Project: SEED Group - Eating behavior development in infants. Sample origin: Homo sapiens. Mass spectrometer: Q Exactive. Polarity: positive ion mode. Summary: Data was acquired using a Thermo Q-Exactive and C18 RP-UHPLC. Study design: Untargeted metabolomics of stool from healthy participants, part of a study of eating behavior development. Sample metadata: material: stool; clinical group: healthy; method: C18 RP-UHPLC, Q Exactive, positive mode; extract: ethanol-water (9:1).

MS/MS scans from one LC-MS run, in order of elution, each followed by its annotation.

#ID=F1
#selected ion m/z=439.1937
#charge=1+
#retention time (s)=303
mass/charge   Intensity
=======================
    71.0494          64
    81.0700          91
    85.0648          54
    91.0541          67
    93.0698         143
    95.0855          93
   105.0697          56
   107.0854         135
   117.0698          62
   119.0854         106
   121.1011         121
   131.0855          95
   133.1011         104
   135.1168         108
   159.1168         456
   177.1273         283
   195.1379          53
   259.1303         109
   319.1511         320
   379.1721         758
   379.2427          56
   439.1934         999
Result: C20H32NaO9+; most likely C20H32O9 as [M+Na]+. No structure assigned. Class: Carboxylic acids and derivatives.
Assigned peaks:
  71.0494 C4H7O+
  81.0700 C6H9+
  85.0648 C5H9O+
  91.0541 C7H7+
  93.0698 C7H9+
  95.0855 C7H11+
  105.0697 C8H9+
  107.0854 C8H11+
  117.0698 C9H9+
  119.0854 C9H11+
  131.0855 C10H11+
  135.1168 C10H15+
  159.1168 C12H15+
  177.1273 C12H17O+
  195.1379 C12H19O2+
  259.1303 C14H20NaO3+
  319.1511 C16H24NaO5+
  379.1721 C18H28NaO7+
  439.1934 precursor

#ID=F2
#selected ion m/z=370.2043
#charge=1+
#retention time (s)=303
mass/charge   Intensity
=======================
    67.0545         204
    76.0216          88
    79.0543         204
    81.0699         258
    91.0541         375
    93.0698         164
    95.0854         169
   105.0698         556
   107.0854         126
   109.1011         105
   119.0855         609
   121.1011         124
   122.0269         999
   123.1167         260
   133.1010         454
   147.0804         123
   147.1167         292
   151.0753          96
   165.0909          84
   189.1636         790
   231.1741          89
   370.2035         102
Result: C19H32NO4S+; most likely C19H31NO4S as [M+H]+. No structure assigned.
Assigned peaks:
  67.0545 C5H7+
  76.0216 C2H6NS+
  79.0543 C6H7+
  81.0699 C6H9+
  91.0541 C7H7+
  93.0698 C7H9+
  95.0854 C7H11+
  105.0698 C8H9+
  107.0854 C8H11+
  109.1011 C8H13+
  119.0855 C9H11+
  122.0269 C3H8NO2S+
  123.1167 C9H15+
  147.0804 C10H11O+
  147.1167 C11H15+
  151.0753 C9H11O2+
  165.0909 C10H13O2+
  189.1636 C14H21+
  231.1741 C16H23O+
  370.2035 precursor
Candidates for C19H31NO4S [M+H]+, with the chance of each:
  CCCCCCCC=CC=CC=CC(CC(=O)O)SCC(N)C(=O)O (in silico): 14%
  something else: 86%

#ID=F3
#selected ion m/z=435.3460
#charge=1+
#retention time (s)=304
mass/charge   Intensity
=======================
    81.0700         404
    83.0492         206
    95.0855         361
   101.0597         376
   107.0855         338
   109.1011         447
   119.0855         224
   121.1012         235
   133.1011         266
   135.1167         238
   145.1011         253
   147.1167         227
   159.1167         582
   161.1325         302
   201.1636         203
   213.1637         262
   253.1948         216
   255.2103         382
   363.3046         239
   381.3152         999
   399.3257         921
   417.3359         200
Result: Composition C27H47O4+; not identified further. Class: Steroids and steroid derivatives.
Assigned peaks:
  81.0700 C6H9+
  83.0492 C5H7O+
  95.0855 C7H11+
  101.0597 C5H9O2+
  107.0855 C8H11+
  109.1011 C8H13+
  119.0855 C9H11+
  135.1167 C10H15+
  145.1011 C11H13+
  147.1167 C11H15+
  159.1167 C12H15+
  161.1325 C12H17+
  201.1636 C15H21+
  213.1637 C16H21+
  363.3046 C27H39+
  381.3152 C27H41O+
  399.3257 C27H43O2+
  417.3359 C27H45O3+

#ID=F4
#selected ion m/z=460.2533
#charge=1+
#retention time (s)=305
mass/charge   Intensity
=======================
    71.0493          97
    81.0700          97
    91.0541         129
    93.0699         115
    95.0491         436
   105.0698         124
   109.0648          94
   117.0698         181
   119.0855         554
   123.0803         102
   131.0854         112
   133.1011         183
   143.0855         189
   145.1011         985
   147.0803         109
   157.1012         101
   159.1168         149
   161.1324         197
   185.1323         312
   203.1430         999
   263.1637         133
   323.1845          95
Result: C22H38NO9+; most likely C22H34O9 as [M+NH4]+. No structure assigned.
Assigned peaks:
  71.0493 C4H7O+
  81.0700 C6H9+
  91.0541 C7H7+
  93.0699 C7H9+
  95.0491 C6H7O+
  105.0698 C8H9+
  109.0648 C7H9O+
  117.0698 C9H9+
  119.0855 C9H11+
  123.0803 C8H11O+
  131.0854 C10H11+
  143.0855 C11H11+
  145.1011 C11H13+
  147.0803 C10H11O+
  157.1012 C12H13+
  159.1168 C12H15+
  161.1324 C12H17+
  185.1323 C14H17+
  203.1430 C14H19O+
  263.1637 C16H23O3+
  323.1845 C18H27O5+

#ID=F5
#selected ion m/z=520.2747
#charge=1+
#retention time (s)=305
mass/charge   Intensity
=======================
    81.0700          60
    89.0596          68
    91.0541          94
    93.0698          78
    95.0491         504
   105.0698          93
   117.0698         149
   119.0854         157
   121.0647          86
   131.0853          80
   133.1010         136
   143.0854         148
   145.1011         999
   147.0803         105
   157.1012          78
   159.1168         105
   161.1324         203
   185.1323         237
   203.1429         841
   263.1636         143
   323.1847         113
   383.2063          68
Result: C24H42NO11+; most likely C24H38O11 as [M+NH4]+. No structure assigned.
Assigned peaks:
  81.0700 C6H9+
  89.0596 C4H9O2+
  91.0541 C7H7+
  93.0698 C7H9+
  95.0491 C6H7O+
  105.0698 C8H9+
  117.0698 C9H9+
  119.0854 C9H11+
  121.0647 C8H9O+
  131.0853 C10H11+
  143.0854 C11H11+
  145.1011 C11H13+
  147.0803 C10H11O+
  157.1012 C12H13+
  159.1168 C12H15+
  161.1324 C12H17+
  185.1323 C14H17+
  203.1429 C14H19O+
  263.1636 C16H23O3+
  323.1847 C18H27O5+
  383.2063 C20H31O7+

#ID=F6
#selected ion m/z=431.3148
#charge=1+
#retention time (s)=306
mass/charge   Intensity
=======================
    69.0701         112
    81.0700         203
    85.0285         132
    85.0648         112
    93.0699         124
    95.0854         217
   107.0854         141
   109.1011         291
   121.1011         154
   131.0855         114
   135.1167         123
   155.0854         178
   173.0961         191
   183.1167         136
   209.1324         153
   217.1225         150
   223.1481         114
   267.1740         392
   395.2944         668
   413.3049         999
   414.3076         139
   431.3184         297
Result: Composition C27H43O4+; not identified further.
Assigned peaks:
  69.0701 C5H9+
  81.0700 C6H9+
  85.0285 C4H5O2+
  85.0648 C5H9O+
  93.0699 C7H9+
  95.0854 C7H11+
  107.0854 C8H11+
  109.1011 C8H13+
  131.0855 C10H11+
  135.1167 C10H15+
  155.0854 C12H11+
  173.0961 C12H13O+
  183.1167 C14H15+
  209.1324 C16H17+
  217.1225 C14H17O2+
  223.1481 C17H19+
  395.2944 C27H39O2+
  413.3049 C27H41O3+
  431.3184 precursor

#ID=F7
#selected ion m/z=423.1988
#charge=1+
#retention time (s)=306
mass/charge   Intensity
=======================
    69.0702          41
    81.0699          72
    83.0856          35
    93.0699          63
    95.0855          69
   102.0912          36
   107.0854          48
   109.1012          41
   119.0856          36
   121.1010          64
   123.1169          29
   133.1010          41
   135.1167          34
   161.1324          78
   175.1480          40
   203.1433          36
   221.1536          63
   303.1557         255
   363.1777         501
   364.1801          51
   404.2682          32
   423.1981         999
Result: C20H32NaO8+; most likely C20H32O8 as [M+Na]+. No structure assigned.
Assigned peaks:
  69.0702 C5H9+
  81.0699 C6H9+
  83.0856 C6H11+
  93.0699 C7H9+
  95.0855 C7H11+
  107.0854 C8H11+
  109.1012 C8H13+
  119.0856 C9H11+
  123.1169 C9H15+
  135.1167 C10H15+
  161.1324 C12H17+
  175.1480 C13H19+
  203.1433 C14H19O+
  221.1536 C14H21O2+
  303.1557 C16H24NaO4+
  363.1777 C18H28NaO6+
  423.1981 precursor

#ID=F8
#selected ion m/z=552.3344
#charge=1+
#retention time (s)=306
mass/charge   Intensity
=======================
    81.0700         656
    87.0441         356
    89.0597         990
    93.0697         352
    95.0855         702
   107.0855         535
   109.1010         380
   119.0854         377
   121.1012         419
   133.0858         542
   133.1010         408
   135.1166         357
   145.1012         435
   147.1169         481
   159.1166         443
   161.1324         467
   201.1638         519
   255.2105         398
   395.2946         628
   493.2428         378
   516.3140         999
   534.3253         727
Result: Composition C30H50NO6S+; not identified further.
Assigned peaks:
  81.0700 C6H9+
  87.0441 C4H7O2+
  93.0697 C7H9+
  95.0855 C7H11+
  107.0855 C8H11+
  109.1010 C8H13+
  119.0854 C9H11+
  135.1166 C10H15+
  145.1012 C11H13+
  147.1169 C11H15+
  159.1166 C12H15+
  161.1324 C12H17+
  201.1638 C15H21+
  255.2105 C19H27+
  395.2946 C27H39O2+
  516.3140 C30H46NO4S+
  534.3253 C30H48NO5S+
